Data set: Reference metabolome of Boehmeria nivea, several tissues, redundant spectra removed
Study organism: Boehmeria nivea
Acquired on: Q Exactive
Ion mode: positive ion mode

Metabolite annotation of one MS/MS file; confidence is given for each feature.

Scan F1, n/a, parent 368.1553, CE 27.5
(69.0344, 29) C4H5O+
(81.0342, 30) C5H5O+
(85.0291, 100) C4H5O2+
(85.0655, 52) C5H9O+
(87.0083, 25) C3H3O3+
(97.0290, 60) C5H5O2+
(98.9760, 25)
(105.0186, 42) C3H5O4+
(127.0392, 95) C6H7O3+
(145.0496, 60) C6H9O4+
What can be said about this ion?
Ion C14H26NO10+, likely [M+NH4]+ of C14H22O10; structure open. Estimated probability 0.96.

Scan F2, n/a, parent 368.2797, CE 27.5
(67.0551, 37) C5H7+
(81.0706, 80) C6H9+
(91.0549, 26) C7H7+
(93.0706, 26) C7H9+
(95.0861, 95) C7H11+
(119.0859, 40) C9H11+
(133.1013, 26) C10H13+
(161.1326, 94) C12H17+
(179.1431, 100) C12H19O+ (C9H19NO3 lost)
(211.1694, 25) C13H23O2+ (C8H15NO2 lost)
Identity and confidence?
Ion C21H38NO4+, likely [M+NH4]+ of C21H34O4; structure open. Estimated probability 0.94.

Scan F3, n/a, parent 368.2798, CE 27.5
(67.0551, 75) C5H7+
(74.0245, 64) C2H4NO2+
(81.0706, 73) C6H9+
(93.0704, 42) C7H9+
(95.0862, 51) C7H11+
(290.2475, 47)
(308.2589, 38) C19H34NO2+ (C2H4O2 lost)
(322.2741, 56) C20H36NO2+ (CH2O2 lost)
(350.2691, 100) C21H36NO3+ (H2O lost)
(368.2792, 58) precursor
Annotation?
Composition C21H38NO4+; not identified further. Estimated probability 1.00.

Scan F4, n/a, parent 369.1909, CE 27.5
(85.0291, 23) C4H5O2+
(119.0858, 15) C9H11+
(133.1013, 17) C10H13+
(149.0963, 38) C10H13O+
(151.1119, 60) C10H15O+
(163.1119, 21) C11H15O+
(174.1041, 34) C12H14O+•
(189.1275, 100) C13H17O+ (C6H12O6 lost)
(191.1431, 27) C13H19O+ (C6H10O6 lost)
(207.1380, 62) C13H19O2+ (C6H10O5 lost)
Annotation?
Composition C19H29O7+; not identified further. Estimated probability 0.99.

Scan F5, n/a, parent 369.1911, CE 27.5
(69.0344, 23) C4H5O+
(85.0291, 40) C4H5O2+
(105.0704, 15) C8H9+
(149.0962, 56) C10H13O+
(151.1119, 34) C10H15O+
(163.1119, 33) C11H15O+
(177.0549, 21) C10H9O3+ (C9H20O4 lost)
(189.1274, 47) C13H17O+ (C6H12O6 lost)
(191.1430, 61) C13H19O+ (C6H10O6 lost)
(207.1380, 100) C13H19O2+ (C6H10O5 lost)
Identity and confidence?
Composition C19H29O7+; not identified further. Estimated probability 0.99.

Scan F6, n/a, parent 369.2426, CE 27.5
(91.0549, 56) C7H7+
(95.0861, 79) C7H11+
(105.0703, 62) C8H9+
(107.0860, 57) C8H11+
(119.0858, 100) C9H11+
(121.1016, 57) C9H13+
(131.0857, 53) C10H11+
(137.0599, 96) C8H9O2+
(145.1013, 71) C11H13+
(369.2421, 63) precursor
Annotation?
Composition C24H33O3+; not identified further. Estimated probability 1.00.

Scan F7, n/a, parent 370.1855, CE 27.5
(69.0341, 2)
(71.0499, 5) C4H7O+
(85.0290, 4) C4H5O2+
(103.0546, 3)
(109.1016, 2)
(120.0811, 100) C8H10N+
(190.1225, 44) C12H16NO+ (C6H12O6 lost)
(208.1324, 5)
(229.1434, 3)
Identity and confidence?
Ion C18H28NO7+, likely [M+H]+ of C18H27NO7; structure open. Estimated probability 0.98.

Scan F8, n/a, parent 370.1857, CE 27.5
(67.0550, 2)
(70.0659, 2)
(71.0499, 5) C4H7O+
(85.0290, 4) C4H5O2+
(103.0547, 2)
(109.1015, 2)
(120.0811, 100) C8H10N+
(190.1226, 50) C12H16NO+ (C6H12O6 lost)
(208.1325, 5)
(229.1433, 4)
Best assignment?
Ion C18H28NO7+, likely [M+H]+ of C18H27NO7; structure open. Estimated probability 0.98.
